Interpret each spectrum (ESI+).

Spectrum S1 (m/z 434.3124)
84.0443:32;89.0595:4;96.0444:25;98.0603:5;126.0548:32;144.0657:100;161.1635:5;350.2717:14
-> Likely formula C22H43NO7 ([M+H]+, ion C22H44NO7+). RT = 9.7 min.
Peak assignments: 84.0443 = C4H6NO+ | 89.0595 = C4H9O2+ | 96.0444 = C5H6NO+ | 98.0603 = C5H8NO+ | 126.0548 = C6H8NO2+ | 144.0657 = C6H10NO3+
Structure candidates for C22H43NO7 [M+H]+, most likely first: CCCCCCCCCCCCCC(O)CC(=O)NC1C(O)OC(CO)C(O)C1O (in silico): 0.08 | CCCCCCCCCCCCCC(O)CC(=O)NC(C=O)C(O)C(O)C(O)CO (in silico): 0.07 | not listed: 0.85

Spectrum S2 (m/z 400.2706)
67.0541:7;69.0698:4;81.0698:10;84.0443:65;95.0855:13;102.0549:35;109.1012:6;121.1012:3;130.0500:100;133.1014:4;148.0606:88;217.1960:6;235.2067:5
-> Likely formula C21H37NO6 ([M+H]+, ion C21H38NO6+). RT = 9.7 min.
Peak assignments: 67.0541 = C5H7+ | 69.0698 = C5H9+ | 81.0698 = C6H9+ | 84.0443 = C4H6NO+ | 95.0855 = C7H11+ | 102.0549 = C4H8NO2+ | 109.1012 = C8H13+ | 130.0500 = C5H8NO3+ | 148.0606 = C5H10NO4+ | 217.1960 = C16H25+ loss of C5H13NO6 | 235.2067 = C16H27O+ loss of C5H11NO5

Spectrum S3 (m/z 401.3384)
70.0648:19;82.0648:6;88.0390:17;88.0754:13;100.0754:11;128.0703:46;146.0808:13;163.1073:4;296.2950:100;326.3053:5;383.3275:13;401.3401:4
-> Likely formula C22H44N2O4 ([M+H]+, ion C22H45N2O4+). RT = 9.8 min.
Peak assignments: 70.0648 = C4H8N+ | 82.0648 = C5H8N+ | 88.0390 = C3H6NO2+ | 88.0754 = C4H10NO+ | 100.0754 = C5H10NO+ | 128.0703 = C6H10NO2+ | 146.0808 = C6H12NO3+ | 296.2950 = C19H38NO+ loss of C3H7NO3 | 326.3053 = C20H40NO2+ loss of C2H5NO2 | 383.3275 = C22H43N2O3+ loss of H2O | 401.3401 = C22H45N2O4+ precursor

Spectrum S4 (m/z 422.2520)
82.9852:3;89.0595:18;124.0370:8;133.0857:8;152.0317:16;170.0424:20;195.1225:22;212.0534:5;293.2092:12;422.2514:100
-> Likely formula C21H37NO6 ([M+Na]+, ion C21H37NNaO6+). RT = 9.7 min.
Peak assignments: 124.0370 = C4H7NNaO2+ | 152.0317 = C5H7NNaO3+ | 170.0424 = C5H9NNaO4+ | 195.1225 = C8H19O5+ | 212.0534 = C7H11NNaO5+ | 293.2092 = C16H30NaO3+ loss of C5H7NO3 | 422.2514 = C21H37NNaO6+ precursor

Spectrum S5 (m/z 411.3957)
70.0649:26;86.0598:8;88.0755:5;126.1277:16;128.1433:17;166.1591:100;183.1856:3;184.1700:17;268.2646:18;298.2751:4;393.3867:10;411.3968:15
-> Best ion formula, uncertain: C25H51N2O2+. RT = 9.7 min.
Peak assignments: 70.0649 = C4H8N+ | 86.0598 = C4H8NO+ | 88.0755 = C4H10NO+ | 126.1277 = C8H16N+ | 128.1433 = C8H18N+ | 166.1591 = C11H20N+ | 184.1700 = C11H22NO+ | 268.2646 = C17H34NO+ loss of C8H17NO | 298.2751 = C18H36NO2+ loss of C7H15N | 411.3968 = C25H51N2O2+ precursor

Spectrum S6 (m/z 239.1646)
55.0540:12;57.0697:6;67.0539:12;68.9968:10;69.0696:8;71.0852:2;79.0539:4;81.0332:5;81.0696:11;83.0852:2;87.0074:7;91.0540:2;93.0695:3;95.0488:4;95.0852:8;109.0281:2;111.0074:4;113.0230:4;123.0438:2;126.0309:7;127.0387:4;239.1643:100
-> The ion is C14H23O3+. RT = 9.8 min.
Peak assignments: 55.0540 = C4H7+ loss of C10H16O3 | 57.0697 = C4H9+ loss of C10H14O3 | 67.0539 = C5H7+ loss of C9H16O3 | 68.9968 = C3HO2+ loss of C11H22O | 69.0696 = C5H9+ loss of C9H14O3 | 71.0852 = C5H11+ loss of C9H12O3 | 79.0539 = C6H7+ loss of C8H16O3 | 81.0332 = C5H5O+ loss of C9H18O2 | 81.0696 = C6H9+ loss of C8H14O3 | 83.0852 = C6H11+ loss of C8H12O3 | 87.0074 = C3H3O3+ loss of C11H20 | 91.0540 = C7H7+ loss of C7H16O3 | 93.0695 = C7H9+ loss of C7H14O3 | 95.0488 = C6H7O+ loss of C8H16O2 | 95.0852 = C7H11+ loss of C7H12O3 | 109.0281 = C6H5O2+ loss of C8H18O | 111.0074 = C5H3O3+ loss of C9H20 | 113.0230 = C5H5O3+ loss of C9H18 | 123.0438 = C7H7O2+ loss of C7H16O | 126.0309 = C6H6O3+• | 127.0387 = C6H7O3+ loss of C8H16 | 239.1643 = C14H23O3+ precursor

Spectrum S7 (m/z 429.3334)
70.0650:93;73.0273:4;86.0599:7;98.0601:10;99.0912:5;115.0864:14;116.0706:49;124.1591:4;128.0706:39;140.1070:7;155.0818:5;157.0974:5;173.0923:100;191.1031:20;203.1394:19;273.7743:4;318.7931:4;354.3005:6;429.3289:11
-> Likely formula C23H44N2O5 ([M+H]+, ion C23H45N2O5+). RT = 9.7 min.
Peak assignments: 70.0650 = C4H8N+ | 86.0599 = C4H8NO+ | 98.0601 = C5H8NO+ | 99.0912 = C5H11N2+ | 115.0864 = C5H11N2O+ | 116.0706 = C5H10NO2+ | 128.0706 = C6H10NO2+ | 140.1070 = C8H14NO+ | 155.0818 = C7H11N2O2+ | 157.0974 = C7H13N2O2+ | 173.0923 = C7H13N2O3+ | 191.1031 = C7H15N2O4+ | 203.1394 = C9H19N2O3+ | 354.3005 = C21H40NO3+ loss of C2H5NO2 | 429.3289 = C23H45N2O5+ precursor

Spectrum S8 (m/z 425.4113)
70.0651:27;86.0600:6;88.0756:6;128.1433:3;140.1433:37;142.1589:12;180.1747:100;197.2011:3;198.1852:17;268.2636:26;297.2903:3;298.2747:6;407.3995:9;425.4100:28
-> The ion is C26H53N2O2+. RT = 9.8 min.
Peak assignments: 70.0651 = C4H8N+ | 86.0600 = C4H8NO+ | 88.0756 = C4H10NO+ | 140.1433 = C9H18N+ | 142.1589 = C9H20N+ | 180.1747 = C12H22N+ | 198.1852 = C12H24NO+ | 268.2636 = C17H34NO+ loss of C9H19NO | 298.2747 = C18H36NO2+ loss of C8H17N | 407.3995 = C26H51N2O+ loss of H2O | 425.4100 = C26H53N2O2+ precursor

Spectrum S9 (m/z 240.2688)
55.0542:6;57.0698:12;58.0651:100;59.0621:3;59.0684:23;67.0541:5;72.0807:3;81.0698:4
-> The ion is C16H34N+. RT = 9.7 min.
Peak assignments: 55.0542 = C4H7+ loss of C12H27N | 57.0698 = C4H9+ loss of C12H25N | 58.0651 = C3H8N+ loss of C13H26 | 67.0541 = C5H7+ loss of C11H27N

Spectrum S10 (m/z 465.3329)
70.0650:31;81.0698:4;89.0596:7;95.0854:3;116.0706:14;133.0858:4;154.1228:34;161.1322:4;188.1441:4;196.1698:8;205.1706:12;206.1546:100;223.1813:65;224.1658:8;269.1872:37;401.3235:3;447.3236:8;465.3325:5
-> Best ion formula, uncertain: C26H45N2O5+. RT = 9.7 min.
Peak assignments: 70.0650 = C4H8N+ | 81.0698 = C6H9+ | 116.0706 = C5H10NO2+ | 154.1228 = C9H16NO+ | 161.1322 = C12H17+ | 188.1441 = C13H18N+ | 196.1698 = C12H22NO+ | 205.1706 = C13H21N2+ | 206.1546 = C13H20NO+ | 223.1813 = C13H23N2O+ | 269.1872 = C14H25N2O3+ loss of C12H20O2 | 447.3236 = C26H43N2O4+ loss of H2O | 465.3325 = C26H45N2O5+ precursor

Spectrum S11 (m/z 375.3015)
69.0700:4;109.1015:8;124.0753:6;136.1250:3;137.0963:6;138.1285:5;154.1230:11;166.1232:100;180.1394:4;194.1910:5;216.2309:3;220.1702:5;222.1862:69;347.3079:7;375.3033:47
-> Best ion formula, uncertain: C23H39N2O2+. RT = 9.7 min.
Peak assignments: 69.0700 = C5H9+ | 109.1015 = C8H13+ | 124.0753 = C7H10NO+ | 137.0963 = C9H13O+ | 138.1285 = C9H16N+ | 154.1230 = C9H16NO+ | 166.1232 = C10H16NO+ | 194.1910 = C13H24N+ loss of C10H15NO2 | 220.1702 = C14H22NO+ loss of C9H17NO | 222.1862 = C14H24NO+ loss of C9H15NO | 375.3033 = C23H39N2O2+ precursor

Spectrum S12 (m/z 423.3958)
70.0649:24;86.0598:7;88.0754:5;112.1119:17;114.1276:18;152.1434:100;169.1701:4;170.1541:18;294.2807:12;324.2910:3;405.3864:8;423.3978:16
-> Best ion formula, uncertain: C26H51N2O2+. RT = 9.7 min.
Peak assignments: 70.0649 = C4H8N+ | 86.0598 = C4H8NO+ | 88.0754 = C4H10NO+ | 112.1119 = C7H14N+ | 114.1276 = C7H16N+ | 152.1434 = C10H18N+ | 170.1541 = C10H20NO+ | 423.3978 = C26H51N2O2+ precursor

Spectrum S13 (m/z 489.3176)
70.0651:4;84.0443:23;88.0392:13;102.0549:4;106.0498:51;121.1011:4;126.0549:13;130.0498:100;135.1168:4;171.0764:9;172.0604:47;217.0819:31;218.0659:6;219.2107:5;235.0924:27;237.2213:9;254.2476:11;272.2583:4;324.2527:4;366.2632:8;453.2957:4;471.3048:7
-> Likely formula C24H44N2O8 ([M+H]+, ion C24H45N2O8+). RT = 9.8 min.
Peak assignments: 70.0651 = C4H8N+ | 84.0443 = C4H6NO+ | 88.0392 = C3H6NO2+ | 102.0549 = C4H8NO2+ | 106.0498 = C3H8NO3+ | 121.1011 = C9H13+ | 126.0549 = C6H8NO2+ | 130.0498 = C5H8NO3+ | 171.0764 = C7H11N2O3+ | 172.0604 = C7H10NO4+ | 217.0819 = C8H13N2O5+ | 218.0659 = C8H12NO6+ | 219.2107 = C16H27+ | 235.0924 = C8H15N2O6+ | 237.2213 = C16H29O+ | 254.2476 = C16H32NO+ | 272.2583 = C16H34NO2+ | 366.2632 = C21H36NO4+ loss of C3H9NO4 | 471.3048 = C24H43N2O7+ loss of H2O

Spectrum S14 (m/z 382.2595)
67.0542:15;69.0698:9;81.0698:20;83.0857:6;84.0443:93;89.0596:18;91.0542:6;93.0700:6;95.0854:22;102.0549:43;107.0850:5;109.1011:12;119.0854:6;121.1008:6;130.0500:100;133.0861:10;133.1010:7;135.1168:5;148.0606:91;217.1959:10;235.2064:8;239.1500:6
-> Likely formula C21H35NO5 ([M+H]+, ion C21H36NO5+). Class: Carboxylic acids and derivatives. RT = 9.7 min.
Peak assignments: 67.0542 = C5H7+ | 69.0698 = C5H9+ | 81.0698 = C6H9+ | 83.0857 = C6H11+ | 84.0443 = C4H6NO+ | 91.0542 = C7H7+ | 93.0700 = C7H9+ | 95.0854 = C7H11+ | 102.0549 = C4H8NO2+ | 107.0850 = C8H11+ | 109.1011 = C8H13+ | 119.0854 = C9H11+ | 121.1008 = C9H13+ | 130.0500 = C5H8NO3+ | 133.1010 = C10H13+ | 135.1168 = C10H15+ | 148.0606 = C5H10NO4+ | 217.1959 = C16H25+ loss of C5H11NO5 | 235.2064 = C16H27O+ loss of C5H9NO4

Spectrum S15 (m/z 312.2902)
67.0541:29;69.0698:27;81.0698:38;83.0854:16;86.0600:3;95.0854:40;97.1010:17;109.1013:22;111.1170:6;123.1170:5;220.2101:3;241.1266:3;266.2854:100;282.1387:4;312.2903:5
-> Likely formula C19H37NO2 ([M+H]+, ion C19H38NO2+). RT = 9.7 min.
Peak assignments: 67.0541 = C5H7+ | 69.0698 = C5H9+ | 81.0698 = C6H9+ | 83.0854 = C6H11+ | 95.0854 = C7H11+ | 97.1010 = C7H13+ | 109.1013 = C8H13+ | 111.1170 = C8H15+ | 123.1170 = C9H15+ loss of C10H23NO2 | 266.2854 = C18H36N+ loss of CH2O2 | 312.2903 = C19H38NO2+ precursor

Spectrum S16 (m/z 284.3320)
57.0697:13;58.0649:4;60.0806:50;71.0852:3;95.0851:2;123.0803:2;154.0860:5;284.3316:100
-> Likely formula C19H42N ([M]+, ion C19H42N+). Class: Organonitrogen compounds. RT = 9.8 min.
Peak assignments: 57.0697 = C4H9+ | 58.0649 = C3H8N+ | 60.0806 = C3H10N+ | 71.0852 = C5H11+ | 284.3316 = C19H42N+ precursor
Structure candidates for C19H42N [M]+, most likely first: cetrimonium, CCCCCCCCCCCCCCCC[N+](C)(C)C: 0.17 | not listed: 0.83

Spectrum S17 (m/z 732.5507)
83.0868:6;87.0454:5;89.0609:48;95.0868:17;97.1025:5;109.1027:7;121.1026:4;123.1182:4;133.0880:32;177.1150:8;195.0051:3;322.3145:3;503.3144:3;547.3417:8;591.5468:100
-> No confident match or formula. RT = 9.8 min

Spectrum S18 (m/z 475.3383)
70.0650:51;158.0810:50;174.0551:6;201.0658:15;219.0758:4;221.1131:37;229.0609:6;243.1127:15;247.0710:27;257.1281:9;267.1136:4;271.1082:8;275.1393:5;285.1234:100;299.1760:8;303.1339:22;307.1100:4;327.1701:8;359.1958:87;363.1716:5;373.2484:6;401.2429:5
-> Not annotated. RT = 9.8 min

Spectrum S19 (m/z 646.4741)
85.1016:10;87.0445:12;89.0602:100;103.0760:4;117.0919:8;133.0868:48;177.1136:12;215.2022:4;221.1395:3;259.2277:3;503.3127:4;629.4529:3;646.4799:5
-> Likely formula C31H64O12 ([M+NH4]+, ion C31H68NO12+). RT = 9.8 min.
Peak assignments: 85.1016 = C6H13+ | 87.0445 = C4H7O2+ | 89.0602 = C4H9O2+ | 103.0760 = C5H11O2+ | 117.0919 = C6H13O2+ | 133.0868 = C6H13O3+ | 646.4799 = C31H68NO12+ precursor
Structure candidates for C31H64O12 [M+NH4]+, most likely first: CCCCCCCCCOCCOCCOCCOCCOCCOCCOCCOCCOCCOCCOCCO: 0.45 | not listed: 0.55

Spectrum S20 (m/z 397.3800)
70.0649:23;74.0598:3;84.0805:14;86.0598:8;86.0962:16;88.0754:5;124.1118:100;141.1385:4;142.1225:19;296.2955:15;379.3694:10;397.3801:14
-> The ion is C24H49N2O2+. RT = 9.8 min.
Peak assignments: 70.0649 = C4H8N+ | 84.0805 = C5H10N+ | 86.0598 = C4H8NO+ | 86.0962 = C5H12N+ | 88.0754 = C4H10NO+ | 124.1118 = C8H14N+ | 142.1225 = C8H16NO+ | 296.2955 = C19H38NO+ loss of C5H11NO | 379.3694 = C24H47N2O+ loss of H2O | 397.3801 = C24H49N2O2+ precursor

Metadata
Organism: Burkholderia
Mass spectrometer: Orbitrap ID-X
Preparation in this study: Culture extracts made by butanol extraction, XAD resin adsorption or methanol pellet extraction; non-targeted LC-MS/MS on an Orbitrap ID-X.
Medium: M20
Extract: butanol
Method: Orbitrap ID-X LC-MS/MS
Dataset: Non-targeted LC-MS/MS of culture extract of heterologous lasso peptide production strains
